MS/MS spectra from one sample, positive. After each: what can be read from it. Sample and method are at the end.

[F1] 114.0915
41.0390/747(C3H5+ loss of C3H7NO)  43.0548/1014(C3H7+ loss of C3H5NO)  44.0137/2717(CH2NO+ loss of C5H10)  68.0496/436(C4H6N+ loss of C2H6O)  69.0338/2378(C4H5O+ loss of C2H7N)  69.0708/464  72.9374/2900  79.0538/447  86.0603/9961(C4H8NO+ loss of C2H4)  114.0912/10000(C6H12NO+ precursor)
Assignment: C6H11NO, seen as [M+H]+. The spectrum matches 1-Ethyl-2-pyrrolidinone, C1CC(=O)N(CC)C1 (MSI level 2). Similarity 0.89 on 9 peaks. Elutes at 8.6 min.

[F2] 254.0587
80.0497/499(C5H6N+ loss of C5H6N2O3S)  92.0495/10000(C6H6N+ loss of C4H6N2O3S)  93.0570/2251(C6H7N+•)  99.0555/2389(C4H7N2O+ loss of C6H5NO2S)  108.0445/8721(C6H6NO+ loss of C4H6N2O2S)  147.0789/1169(C8H9N3+•)  156.0107/9951(C6H6NO2S+ loss of C4H6N2O)  160.0865/1339(C9H10N3+ loss of CH2O3S)  188.0815/883(C10H10N3O+ loss of H2O2S)  254.0592/610(C10H12N3O3S+ precursor)
Assignment: C10H12N3O3S+; most likely C10H11N3O3S as [M+H]+. No structure assigned. Elutes at 12.8 min.

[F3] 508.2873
150.0966/1731  152.0820/1675(C7H10N3O+)  225.0963/10000  336.1649/1876(C15H22N5O4+ loss of C8H16N2O2)  338.1777/4209(C10H24N7O6+ loss of C13H14)  367.2075/1565(C16H27N6O4+ loss of C7H11NO2)  395.2004/9907  480.2910/5977(C22H38N7O5+ loss of CO)  481.2881/3174  508.2867/9077(C23H38N7O6+ precursor)
Assignment: C23H38N7O6+; most likely C23H37N7O6 as [M+H]+. No structure assigned. Elutes at 13.5 min.

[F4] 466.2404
110.0709/10000(C5H8N3+)  251.1492/2625  260.1122/4644  278.1231/3127(C12H16N5O3+ loss of C8H16N2O3)  296.1342/7637(C12H18N5O4+ loss of C8H14N2O2)  308.1694/2114(C14H22N5O3+ loss of C6H10N2O3)  405.1860/1943(C18H25N6O5+ loss of C2H7NO)  423.1944/1987  438.2448/3042(C19H32N7O5+ loss of CO)  466.2386/4856(C20H32N7O6+ precursor)
Assignment: C20H32N7O6+; most likely C20H31N7O6 as [M+H]+. No structure assigned. Class: Carboxylic acids and derivatives. Elutes at 13.8 min.

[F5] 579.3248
110.0710/1059(C5H8N3+)  278.1250/1194(C12H16N5O3+)  296.1348/2147(C12H18N5O4+)  308.1676/1038(C9H22N7O5+)  409.2156/1003(C13H29N8O7+ loss of C13H14)  466.2400/7026(C20H32N7O6+ loss of C6H11NO)  551.3271/3091(C25H43N8O6+ loss of CO)  552.3339/1069  561.3165/1577  579.3227/10000(C26H43N8O7+ precursor)
Assignment: C26H43N8O7+; most likely C26H42N8O7 as [M+H]+. No structure assigned. Elutes at 13.8 min.

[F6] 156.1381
43.0550/1519(C3H7+ loss of C6H11NO)  44.0504/1375(C2H6N+ loss of C7H12O)  57.0706/9712(C4H9+ loss of C5H9NO)  58.0652/3154(C3H8N+ loss of C6H10O)  69.0699/6826(C5H9+ loss of C4H9NO)  71.0864/1804  86.0962/10000(C5H12N+ loss of C4H6O)  111.1165/2566(C8H15+ loss of CH3NO)  114.0917/3206(C6H12NO+ loss of C3H6)  156.1375/4363(C9H18NO+ precursor)
Assignment: C9H18NO+; most likely C9H17NO as [M+H]+. No structure assigned. Elutes at 15.0 min.

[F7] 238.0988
55.0547/1510(C4H7+ loss of C9H10ClNO)  71.0732/1459  72.0811/1871(C4H10N+ loss of C9H7ClO)  103.0531/1185(C8H7+ loss of C5H10ClNO)  131.0722/4138(C9H9N+•)  139.0310/6948(C8H8Cl+ loss of C5H9NO)  150.0233/1279(C9H7Cl+•)  166.0414/2480(C9H9ClN+ loss of C4H8O)  167.0493/6313(C9H10ClN+•)  238.0982/10000(C13H17ClNO+ precursor)
Assignment: The ion is C13H17ClNO+. Class: Oxazinanes. Elutes at 15.6 min.

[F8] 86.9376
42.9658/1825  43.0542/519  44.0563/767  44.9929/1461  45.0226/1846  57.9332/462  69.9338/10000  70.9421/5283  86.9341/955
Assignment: Unassigned. Elutes at 15.7 min.

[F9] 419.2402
70.0650/1053(C4H8N+)  175.1183/4014(C6H15N4O2+)  217.1325/803(C13H17N2O+)  245.1257/588(C12H15N5O+•)  262.1510/399(C9H20N5O4+ loss of C11H11N)  305.1595/609(C15H21N4O3+ loss of C5H10N2O)  332.1680/468  401.2272/383(C20H29N6O3+ loss of H2O)  402.2132/870(C20H28N5O4+ loss of NH3)  419.2386/10000(C20H31N6O4+ precursor)
Assignment: C20H31N6O4+; most likely C20H30N6O4 as [M+H]+. No structure assigned. Elutes at 17.9 min.
Chance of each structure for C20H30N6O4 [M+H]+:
- prolylphenylalanylarginine, NC(N)=NCCCC(NC(=O)C(Cc1ccccc1)NC(=O)C1CCCN1)C(=O)O, p=0.51
- other, p=0.49

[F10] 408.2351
70.0656/1169(C4H8N+)  112.0882/759  157.1089/1348(C6H13N4O+)  252.1342/626(C12H18N3O3+ loss of C6H12N4O)  254.1619/673  363.2130/1137(C17H27N6O3+ loss of CH3NO)  380.2392/6421(C17H30N7O3+ loss of CO)  381.2440/810  391.2094/603(C18H27N6O4+ loss of NH3)  408.2334/10000(C18H30N7O4+ precursor)
Assignment: C18H30N7O4+; most likely C18H29N7O4 as [M+H]+. No structure assigned. Elutes at 17.9 min.
Chance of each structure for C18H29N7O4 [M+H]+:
- N=C(N)NCCCC1NC(=O)C2CCCN2C(=O)C2CCCN2C(=O)CNC1=O (in silico), p=0.14
- N=C(N)NCCCC1NC(=O)CNC(=O)C2CCCN2C(=O)C2CCCN2C1=O (in silico), p=0.05
- other, p=0.81

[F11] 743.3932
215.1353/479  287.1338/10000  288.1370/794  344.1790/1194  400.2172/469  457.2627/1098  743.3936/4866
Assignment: C32H55N8O12+; most likely C32H54N8O12 as [M+H]+. No structure assigned. Elutes at 19.4 min.

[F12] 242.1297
43.0181/714(C2H3O+ loss of C11H18ClN)  86.0160/1086  116.0625/1312(C9H8+•)  151.0303/1528  168.0571/10000(C9H11ClN+ loss of C4H10O)  169.0608/588  169.0980/536  186.0672/591(C9H13ClNO+ loss of C4H8)  214.0860/1313  215.1025/1586
Assignment: [M+H]+ of C13H20ClNO: threo-Dihydrobupropion, CC(NC(C)(C)C)C(O)c1cccc(Cl)c1, or an isomer much like it. Elutes at 19.9 min.
Chance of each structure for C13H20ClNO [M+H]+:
- threo-Dihydrobupropion, CC(NC(C)(C)C)C(O)c1cccc(Cl)c1, p=0.34
- other, p=0.66

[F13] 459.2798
45.0343/7144(C2H5O+)  87.0440/718(C4H7O2+)  89.0600/10000(C4H9O2+)  133.0854/3840(C6H13O3+)  177.1108/1669(C8H17O4+)
Assignment: The ion is C20H43O11+. Elutes at 20.0 min.

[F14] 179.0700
41.0390/2308(C3H5+ loss of C7H6O3)  43.0170/3853(C2H3O+ loss of C8H8O2)  55.0188/3203  77.0377/3108(C6H5+ loss of C4H6O3)  79.0540/8931(C6H7+ loss of C4H4O3)  91.0536/8301(C7H7+ loss of C3H4O3)  103.0514/2644  105.0705/2496(C8H9+ loss of C2H2O3)  119.0485/10000(C8H7O+ loss of C2H4O2)  133.0647/4805(C9H9O+ loss of CH2O2)
Assignment: The ion is C10H11O3+. Elutes at 20.1 min.

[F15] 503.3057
45.0342/6274  89.0599/10000(C4H9O2+)  133.0856/8760(C6H13O3+)  177.1131/909  178.1149/428
Assignment: Level 3: C22H46O12 | [M+H]+ | undecaethylene glycol or isomer | OCCOCCOCCOCCOCCOCCOCCOCCOCCOCCOCCO. Elutes at 21.4 min.

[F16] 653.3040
234.1217/852  251.1487/3706  324.1401/917  403.1590/2170  437.2298/1638  625.3106/1122(C30H41N8O7+ loss of CO)  626.3109/1613  635.2921/4055(C31H39N8O7+ loss of H2O)  636.2916/925  653.3028/10000(C31H41N8O8+ precursor)
Assignment: C31H41N8O8+; most likely C31H40N8O8 as [M+H]+. No structure assigned. Elutes at 22.1 min.
Chance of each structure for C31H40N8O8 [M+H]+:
- CCC(C)C1NC(=O)C(Cc2cnc[nH]2)NC(=O)C(Cc2c[nH]c3ccccc23)NC(=O)C(CCC(=O)O)NC(=O)C(CO)NC1=O (in silico), p=0.11
- CC(C)CC1NC(=O)C(Cc2cnc[nH]2)NC(=O)C(Cc2c[nH]c3ccccc23)NC(=O)C(CCC(=O)O)NC(=O)C(CO)NC1=O (in silico), p=0.05
- other, p=0.84

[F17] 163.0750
77.0392/2463(C6H5+ loss of C4H6O2)  79.0557/1283  91.0546/5127(C7H7+ loss of C3H4O2)  105.0702/1731(C8H9+ loss of C2H2O2)  107.0488/10000(C7H7O+ loss of C3H4O)  117.0697/4561(C9H9+ loss of CH2O2)  118.0760/1743  135.0434/1251(C8H7O2+ loss of C2H4)  135.0799/1760(C9H11O+ loss of CO)  148.0872/1498
Assignment: The ion is C10H11O2+. Elutes at 26.6 min.

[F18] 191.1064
91.0543/2490(C7H7+ loss of C5H8O2)  105.0704/638(C8H9+ loss of C4H6O2)  107.0488/2178(C7H7O+ loss of C5H8O)  117.0697/10000(C9H9+ loss of C3H6O2)  118.0776/858  119.0845/972(C9H11+ loss of C3H4O2)  145.1002/6167(C11H13+ loss of CH2O2)  163.0746/638(C10H11O2+ loss of C2H4)
Assignment: The ion is C12H15O2+. May be an in-source fragment. Elutes at 26.7 min.

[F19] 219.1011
91.0549/1589(C7H7+ loss of C6H8O3)  107.0486/2026(C7H7O+ loss of C6H8O2)  117.0702/1292(C9H9+ loss of C4H6O3)  119.0854/1027(C9H11+ loss of C4H4O3)  145.1008/5151(C11H13+ loss of C2H2O3)  155.0853/6382(C12H11+ loss of CH2O2 + H2O)  163.0752/5439(C10H11O2+ loss of C3H4O)  173.0957/10000(C12H13O+ loss of CH2O2)  191.1057/1356(C12H15O2+ loss of CO)  219.1009/2891(C13H15O3+ precursor)
Assignment: The ion is C13H15O3+. Elutes at 26.7 min.

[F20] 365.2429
101.0704/565(C4H9N2O+)  130.0497/2274(C5H8NO3+)  147.0764/3589(C5H11N2O3+)  157.1000/605(C12H13+)  183.0783/431  208.0171/671  219.1738/10000(C15H23O+ loss of C5H10N2O3)
Assignment: C20H33N2O4+; most likely C20H32N2O4 as [M+H]+. No structure assigned. Elutes at 30.6 min.
Chance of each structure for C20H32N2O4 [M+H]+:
- CC(C)(C)c1cc(CNC(CCC(N)=O)C(=O)O)cc(C(C)(C)C)c1O (in silico), p=0.22
- other, p=0.78

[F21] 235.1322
55.0550/1748(C4H7+ loss of C10H12O3)  84.9590/1445  119.0847/3225(C9H11+ loss of C5H8O3)  135.0804/1559(C9H11O+ loss of C5H8O2)  145.1005/2211(C11H13+ loss of C3H6O3)  160.0870/2776(C11H12O+•)  175.1110/10000(C12H15O+ loss of C2H4O2)  189.1243/1456  219.1006/4321(C13H15O3+ loss of CH4)  235.1339/6143(C14H19O3+ precursor)
Assignment: The ion is C14H19O3+. Elutes at 31.4 min.
Chance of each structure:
- CC(=O)OC1CCC2(C)C(C)CC3C(=O)OC32C1 as [M+H-H2O]+, p=0.08
- COC(=O)C1=CC2C(C)=CCCC2(C)C(=O)C1 as [M+H]+, p=0.06
- other, p=0.86

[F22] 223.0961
71.0493/578(C4H7O+ loss of C8H8O3)  139.0388/1002(C7H7O3+ loss of C5H8O)  153.0543/781(C8H9O3+ loss of C4H6O)  163.0746/1401(C10H11O2+ loss of C2H4O2)  181.0852/10000(C10H13O3+ loss of C2H2O)
Assignment: The ion is C12H15O4+. Elutes at 32.6 min.
Chance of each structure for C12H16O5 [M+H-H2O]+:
- CMPF, CCCc1oc(CCC(=O)O)c(C(=O)O)c1C, p=0.30
- other, p=0.70

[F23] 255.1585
57.0699/6680(C4H9+ loss of C10H14O4)  95.0854/2087(C7H11+ loss of C7H12O4)  109.1010/7222(C8H13+ loss of C6H10O4)  125.0958/1460(C8H13O+ loss of C6H10O3)  137.0953/2014(C9H13O+ loss of C5H10O3)  139.0748/5518(C8H11O2+ loss of C6H12O2)  149.1322/4314(C11H17+ loss of C3H6O4)  151.1475/6177(C11H19+ loss of C3H4O4)  167.1413/1885  195.1366/10000(C12H19O2+ loss of C2H4O2)
Assignment: The ion is C14H23O4+. Elutes at 32.7 min.

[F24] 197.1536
41.0391/2627(C3H5+ loss of C9H16O2)  55.0543/2517(C4H7+ loss of C8H14O2)  57.0700/10000(C4H9+ loss of C8H12O2)  59.0488/1478(C3H7O+ loss of C9H14O)  83.0854/4658(C6H11+ loss of C6H10O2)  85.1013/1449(C6H13+ loss of C6H8O2)  95.0859/4597(C7H11+ loss of C5H10O2)  97.9449/1567  98.9903/1160  108.0789/1167
Assignment: The ion is C12H21O2+. Elutes at 33.8 min.
Chance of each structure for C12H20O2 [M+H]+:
- Linalyl acetate, C=CC(C)(CCC=C(C)C)OC(C)=O, p=0.07
- 4,6-dimethyldeca-2,4-dienoic acid, CCCCC(C)C=C(C)C=CC(=O)O, p=0.04
- other, p=0.89

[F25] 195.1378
43.0182/10000(C2H3O+ loss of C10H16O)  59.0493/6426(C3H7O+ loss of C9H12O)  67.0546/5210(C5H7+ loss of C7H12O2)  69.0690/4087(C5H9+ loss of C7H10O2)  84.9595/4746  107.0864/3496  109.0996/5996  111.0797/5830(C7H11O+ loss of C5H8O)  149.1317/5244(C11H17+ loss of CH2O2)  159.1153/2688
Assignment: The ion is C12H19O2+. Elutes at 33.9 min.

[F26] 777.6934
633.7584/1064  731.6873/10000(C46H92NaO4+ loss of CH2O2)  732.6904/908  777.6896/4084(C47H94NaO6+ precursor)
Assignment: The ion is C47H94NaO6+. Elutes at 34.5 min.

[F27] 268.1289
61.0400/5430  73.0394/1184(C2H5N2O+ loss of C10H13NO3)  124.1104/524  135.0808/570(C9H11O+ loss of C3H7N3O3)  178.0992/1078(C11H14O2+•)  192.0642/1533(C10H10NO3+ loss of C2H8N2O)  208.0956/10000(C11H14NO3+ loss of CH4N2O)  209.0992/449  251.1006/701
Assignment: C12H18N3O4+; most likely C12H17N3O4 as [M+H]+. No structure assigned. Elutes at 34.5 min.

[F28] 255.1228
57.0703/1962(C4H9+ loss of C9H10O5)  101.0242/712  111.0429/2279(C6H7O2+ loss of C7H12O3)  125.0585/895(C7H9O2+ loss of C6H10O3)  153.0538/2930(C8H9O3+ loss of C5H10O2)  181.1231/1493  191.1036/1548  193.0847/1549(C11H13O3+ loss of C2H6O2)  209.1160/10000(C12H17O3+ loss of CH2O2)  237.1119/897(C13H17O4+ loss of H2O)
Assignment: C13H19O5+; most likely C13H18O5 as [M+H]+. No structure assigned. Elutes at 36.4 min.
Chance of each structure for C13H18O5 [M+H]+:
- CC(=O)C(CC(=O)O)C1=C(O)CC(C)(C)CC1=O, p=0.25
- CC1(C)CC(=O)C(=C(O)CCCC(=O)O)C(=O)C1, p=0.22
- CC1(C)CC2(C)CC(=O)C1C(C(=O)O)C2C(=O)O, p=0.09
- other, p=0.44

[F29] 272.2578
43.0546/482(C3H7+)  57.0700/586(C4H9+)  58.0661/431  86.0604/1479(C4H8NO+ loss of C12H26O)  100.0757/1512(C5H10NO+ loss of C11H24O)  104.0703/419(C4H10NO2+ loss of C12H24)  164.8714/747  254.2463/10000(C16H32NO+ loss of H2O)  272.2564/2532(C16H34NO2+ precursor)
Assignment: C16H34NO2+; most likely C16H33NO2 as [M+H]+. No structure assigned. Elutes at 36.7 min.
Chance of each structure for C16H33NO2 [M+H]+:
- CCCCCCCCCCCCN1CCOC(O)C1 (in silico), p=0.11
- other, p=0.89

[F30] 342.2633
60.0811/1617(C3H10N+)  71.0859/1461(C5H11+)  78.9839/946  83.0861/722(C6H11+)  85.0284/10000(C4H5O2+)  97.1011/1044(C7H13+)  144.1014/806(C7H14NO2+ loss of C12H22O2)  262.8041/896  294.3014/834  342.2631/6211(C19H36NO4+ precursor)
Assignment: The ion is C19H36NO4+. Elutes at 37.1 min.

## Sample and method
Source: Homo sapiens
Mass spectrometer: 6545 Q-TOF LC/MS
Title: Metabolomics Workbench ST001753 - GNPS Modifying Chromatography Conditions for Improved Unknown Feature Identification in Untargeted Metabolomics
